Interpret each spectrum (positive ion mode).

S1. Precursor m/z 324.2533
[100.076,999] C5H10NO+,[119.086,183] C9H11+,[129.055,169] C6H9O3+,[154.123,183] C9H16NO+,[193.123,195] C12H17O2+,[207.175,168] C14H23O+,[229.123,193],[247.134,201]
[247.169,221] C16H23O2+ (C3H11NO lost),[261.185,306] C17H25O2+ (C2H9NO lost),[271.169,281],[275.128,165],[289.144,198],[289.180,855],[306.243,209],[307.154,436]
[307.190,928],[324.255,616] precursor
Best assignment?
The ion is C19H34NO3+. Confidence 1.00. Observed at 511 s.

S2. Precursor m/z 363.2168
[107.086,63] C8H11+,[115.076,636] C6H11O2+,[135.081,65] C9H11O+,[143.070,999] C7H11O3+,[149.096,78] C10H13O+,[203.143,84] C14H19O+,[229.122,63],[247.133,69]
[257.154,66] C17H21O2+,[275.128,123] C16H19O4+ (C5H12O lost),[285.149,110] C18H21O3+ (C3H10O2 lost),[303.159,94] C18H23O4+ (C3H8O lost),[313.180,121],[331.154,89],[331.191,168] C20H27O4+ (CH4O lost),[345.169,72]
[345.207,72] C21H29O4+ (H2O lost),[363.217,441] precursor
Which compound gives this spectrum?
The ion is C21H31O5+. Confidence 1.00. Observed at 512 s.

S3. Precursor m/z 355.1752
[119.086,537] C9H11+,[121.065,591] C8H9O+,[143.086,670] C11H11+,[157.101,699] C12H13+,[165.091,563] C10H13O2+,[185.096,650] C13H13O+,[197.117,701] C11H17O3+,[199.112,790]
[203.107,655] C13H15O2+,[217.122,791] C14H17O2+,[227.108,806] C15H15O2+,[245.117,932] C15H17O3+,[255.102,736] C16H15O3+,[273.113,999] C16H17O4+ (C2H10O3 lost),[277.144,569] C16H21O4+ (C2H6O3 lost),[281.137,584]
[305.139,784] C17H21O5+ (CH6O2 lost),[323.150,921] C17H23O6+ (CH4O lost)
What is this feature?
Likely formula C18H26O7 ([M+H]+, ion C18H27O7+). Confidence 0.94. Observed at 512 s.

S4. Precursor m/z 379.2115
[81.071,541] C6H9+,[107.086,480] C8H11+,[119.086,590] C9H11+,[121.101,583] C9H13+,[133.102,466],[149.060,562] C9H9O2+,[171.117,493] C13H15+,[173.096,497] C12H13O+
[199.112,509] C14H15O+,[269.154,601] C18H21O2+,[283.169,552] C19H23O2+ (C2H8O4 lost),[287.128,544],[287.164,528],[301.180,549] C19H25O3+ (C2H6O3 lost),[311.164,609] C20H23O3+ (CH8O3 lost),[329.175,739] C20H25O4+ (CH6O2 lost)
[361.202,999] C21H29O5+ (H2O lost),[379.215,527] precursor
Best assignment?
The ion is C21H31O6+. Confidence 0.99. Observed at 515 s.

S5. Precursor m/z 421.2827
[79.055,64] C6H7+,[80.050,66] C5H6N+,[81.071,88] C6H9+,[91.055,91] C7H7+,[93.070,82] C7H9+,[94.066,355] C6H8N+,[95.086,72] C7H11+,[105.070,88] C8H9+
[107.086,81] C8H11+,[119.086,122] C9H11+,[121.102,64] C9H13+,[133.101,90],[142.027,112] C2H9NO4P+,[145.101,50],[245.227,55] C18H29+,[262.253,999] C18H32N+
[280.264,98] C18H34NO+,[389.200,49]
Best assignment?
Likely formula C20H41N2O5P ([M+H]+, ion C20H42N2O5P+). Confidence 0.94. Observed at 522 s.
Structure candidates for C20H41N2O5P [M+H]+, most likely first: CCCCCCCCCC=CCCC=CC(O)C(N)COP(=O)(O)OCCN (in silico) 0.16 | something else 0.84

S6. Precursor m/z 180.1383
[93.070,7],[95.086,7],[96.081,6],[110.060,12] C6H8NO+ (C5H10 lost),[111.068,8],[120.082,9],[120.089,8],[121.102,8]
[122.105,13],[124.076,230] C7H10NO+ (C4H8 lost),[134.105,7],[136.076,15] C8H10NO+ (C3H8 lost),[137.084,172] C8H11NO+•,[138.092,23] C8H12NO+ (C3H6 lost),[163.111,5],[180.138,999] precursor
What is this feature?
The ion is C11H18NO+. Confidence 1.00. Observed at 522 s.

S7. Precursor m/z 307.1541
[107.086,240] C8H11+,[119.086,285] C9H11+,[121.102,589] C9H13+,[133.101,272],[145.101,280],[147.081,257] C10H11O+,[159.117,311] C12H15+,[161.096,229] C11H13O+
[175.112,233] C12H15O+,[187.112,344] C13H15O+,[215.107,268] C14H15O2+ (C3H8O3 lost),[229.123,411] C15H17O2+ (C2H6O3 lost),[247.133,459] C15H19O3+ (C2H4O2 lost),[257.118,300] C16H17O3+ (CH6O2 lost),[275.128,526] C16H19O4+ (CH4O lost),[289.180,362]
[293.138,221],[307.154,999] precursor
Best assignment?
The ion is C17H23O5+. Confidence 1.00. Observed at 527 s.

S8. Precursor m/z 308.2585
[81.071,11],[84.081,505] C5H10N+,[95.086,11],[98.097,15],[109.102,12],[124.113,15],[126.022,24],[138.128,27] C9H16N+
[140.107,18],[164.144,22] C11H18N+,[182.154,181] C11H20NO+,[245.153,12],[273.149,11],[276.159,40],[290.248,107],[291.159,21]
[308.259,999] precursor
Best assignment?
Likely formula C19H33NO2 ([M+H]+, ion C19H34NO2+). Confidence 0.81. Observed at 529 s.

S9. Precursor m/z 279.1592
[107.086,235] C8H11+,[119.086,325] C9H11+,[131.086,206] C10H11+,[133.101,246],[145.101,228],[159.081,265] C11H11O+,[159.117,489] C12H15+,[173.133,503] C13H17+
[187.112,999] C13H15O+ (C3H8O3 lost),[201.128,642] C14H17O+ (C2H6O3 lost),[205.123,328] C13H17O2+ (C3H6O2 lost),[219.138,710] C14H19O2+ (C2H4O2 lost),[223.133,240],[229.123,307] C15H17O2+ (CH6O2 lost),[233.154,302] C15H21O2+ (CH2O2 lost),[247.133,664] C15H19O3+ (CH4O lost)
[261.149,411] C16H21O3+ (H2O lost),[279.160,895] precursor
What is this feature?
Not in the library, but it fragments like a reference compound (CC(C(=O)O)=C1CCC2(C)CCC(=O)C(C)C2C1=O) offset by +14.0157 = +CH2. Formula C16H22O4, [M+H]+. Treat the relationship as a lead only. Observed at 529 s.

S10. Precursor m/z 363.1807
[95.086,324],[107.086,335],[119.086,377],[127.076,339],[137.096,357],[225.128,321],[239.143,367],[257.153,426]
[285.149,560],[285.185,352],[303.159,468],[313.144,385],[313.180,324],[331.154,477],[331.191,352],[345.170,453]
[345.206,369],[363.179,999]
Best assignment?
Unknown. Observed at 531 s.

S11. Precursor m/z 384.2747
[79.055,523] C6H7+,[91.055,767] C7H7+,[93.070,639] C7H9+,[105.070,570] C8H9+,[117.070,905] C9H9+,[119.086,591] C9H11+,[129.070,758] C10H9+,[131.086,999] C10H11+
[133.101,601],[141.070,615] C11H9+,[143.086,934] C11H11+,[145.101,776],[157.101,791] C12H13+,[159.117,575] C12H15+,[171.117,639] C13H15+,[183.117,749] C14H15+
[197.133,531] C15H17+,[201.127,519] C14H17O+
What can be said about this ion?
Likely formula C21H34O5 ([M+NH4]+, ion C21H38NO5+). Confidence 0.90. Observed at 532 s.

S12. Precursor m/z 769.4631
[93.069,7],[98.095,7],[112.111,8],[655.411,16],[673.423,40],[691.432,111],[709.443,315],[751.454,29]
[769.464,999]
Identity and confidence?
Not annotated. Observed at 538 s.

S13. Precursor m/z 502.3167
[81.071,28],[82.066,21],[93.070,55] C7H9+,[110.097,999] C7H12N+,[221.116,29],[466.337,23],[484.306,509] C29H42NO5+ (H2O lost),[502.317,441] precursor
Which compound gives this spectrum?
The ion is C29H44NO6+. Confidence 0.99. Observed at 557 s.

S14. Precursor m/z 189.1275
[91.055,34] C7H7+ (C6H10O lost),[105.070,81] C8H9+ (C5H8O lost),[119.049,28] C8H7O+ (C5H10 lost),[119.086,115] C9H11+ (C4H6O lost),[121.101,36] C9H13+ (C4H4O lost),[129.070,36] C10H9+ (C3H8O lost),[133.065,27] C9H9O+ (C4H8 lost),[133.101,85]
[143.086,60] C11H11+ (C2H6O lost),[145.101,50],[147.081,104] C10H11O+ (C3H6 lost),[147.117,89] C11H15+ (C2H2O lost),[156.094,49] C12H12+•,[161.096,94] C11H13O+ (C2H4 lost),[161.133,59] C12H17+ (CO lost),[171.117,92] C13H15+ (H2O lost)
[174.104,99] C12H14O+•,[189.128,999] precursor
Best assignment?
The ion is C13H17O+. Confidence 1.00. Observed at 558 s.

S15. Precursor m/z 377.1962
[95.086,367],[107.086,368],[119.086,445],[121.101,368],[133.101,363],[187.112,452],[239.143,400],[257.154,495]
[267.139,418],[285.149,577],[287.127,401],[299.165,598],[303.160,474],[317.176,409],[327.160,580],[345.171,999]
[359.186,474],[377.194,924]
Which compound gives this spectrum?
Unknown. Observed at 560 s.

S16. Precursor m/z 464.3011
[81.071,125] C6H9+,[109.102,403] C8H13+,[115.076,140] C6H11O2+,[119.086,157] C9H11+,[143.071,285] C7H11O3+,[149.060,169] C9H9O2+,[190.160,127] C13H20N+,[191.071,194] C11H11O3+
[195.102,129] C11H15O3+,[199.089,131],[244.147,999] C16H20O2+•,[273.185,143] C18H25O2+,[337.154,226] C17H23NO6+•,[358.171,150],[365.151,551],[369.180,408]
[394.147,135],[397.174,329]
Identity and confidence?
The ion is C26H42NO6+. Confidence 0.99. Observed at 572 s.

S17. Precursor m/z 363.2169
[95.086,144] C7H11+,[107.086,145] C8H11+,[119.086,150] C9H11+,[129.055,432] C6H9O3+,[159.117,198] C12H15+,[187.112,154] C13H15O+,[215.107,145] C14H15O2+,[229.122,146] C15H17O2+
[243.138,143] C16H19O2+,[257.119,142],[271.134,167],[271.170,192] C18H23O2+ (C3H8O3 lost),[285.185,140],[313.180,228] C20H25O3+ (CH6O2 lost),[331.154,164],[331.191,330] C20H27O4+ (CH4O lost)
[345.206,170] C21H29O4+ (H2O lost),[363.217,999] precursor
Annotation?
The ion is C21H31O5+. Confidence 1.00. Observed at 573 s.

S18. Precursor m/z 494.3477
[81.071,90] C6H9+,[91.055,74] C7H7+,[93.070,98] C7H9+,[95.086,113] C7H11+,[105.070,93] C8H9+,[107.086,95] C8H11+,[109.102,76] C8H13+,[119.086,111] C9H11+
[121.102,91] C9H13+,[133.101,113],[143.086,76] C11H11+,[145.101,88],[399.219,85],[427.213,93],[445.229,132],[459.238,86]
[476.338,664] C28H46NO5+ (H2O lost),[494.350,999] precursor
What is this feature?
The ion is C28H48NO6+. Confidence 0.91. Observed at 580 s.

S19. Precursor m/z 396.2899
[81.071,143] C6H9+,[93.070,347] C7H9+,[94.066,407] C6H8N+,[95.050,145] C6H7O+,[96.081,999] C6H10N+,[107.086,168] C8H11+,[108.081,205] C7H10N+,[119.086,184] C9H11+
[121.065,290] C8H9O+,[121.101,277] C9H13+,[133.101,149],[136.076,753] C8H10NO+,[147.117,138] C11H15+,[157.101,157] C12H13+,[188.107,247] C12H14NO+,[269.190,155]
[378.278,570],[396.290,142] precursor
Which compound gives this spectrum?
The ion is C26H38NO2+. Confidence 0.99. Observed at 583 s.

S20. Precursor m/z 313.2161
[81.070,613] C6H9+,[91.055,525] C7H7+,[93.071,536] C7H9+,[95.086,625] C7H11+,[105.070,491] C8H9+,[107.086,611] C8H11+,[109.102,505] C8H13+,[119.086,670] C9H11+
[133.101,535],[143.086,681] C11H11+,[149.060,488] C9H9O2+,[157.101,701] C12H13+,[183.117,617] C14H15+,[185.096,452] C13H13O+,[239.143,999] C17H19O+ (C4H10O lost),[253.159,758] C18H21O+ (C3H8O lost)
[268.264,493],[313.217,991] precursor
What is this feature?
The ion is C21H29O2+. Confidence 1.00. Observed at 588 s.
Structure candidates, most likely first: dydrogesterone, CC(=O)C1CCC2C3C=CC4=CC(=O)CCC4(C)C3CCC12C as [M+H]+ 0.45 | CC=C(C)C1C(C)=CC2C(O)CCC(C)C2C1=CC=CCC(=O)O as [M+H-H2O]+ 0.03 | something else 0.52

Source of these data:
Source given for the study: environmental samples
Instrument: Q Exactive
Study design: Dissolved organic matter from seawater collected during a student cruise in the California Current Ecosystem was extracted on PPL cartridges and profiled by LC-MS.
Setting: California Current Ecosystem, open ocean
Material: seawater dissolved organic matter
Extract: solid-phase extraction, PPL cartridge
Study: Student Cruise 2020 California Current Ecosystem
Tags: DOM, Ocean, CCE
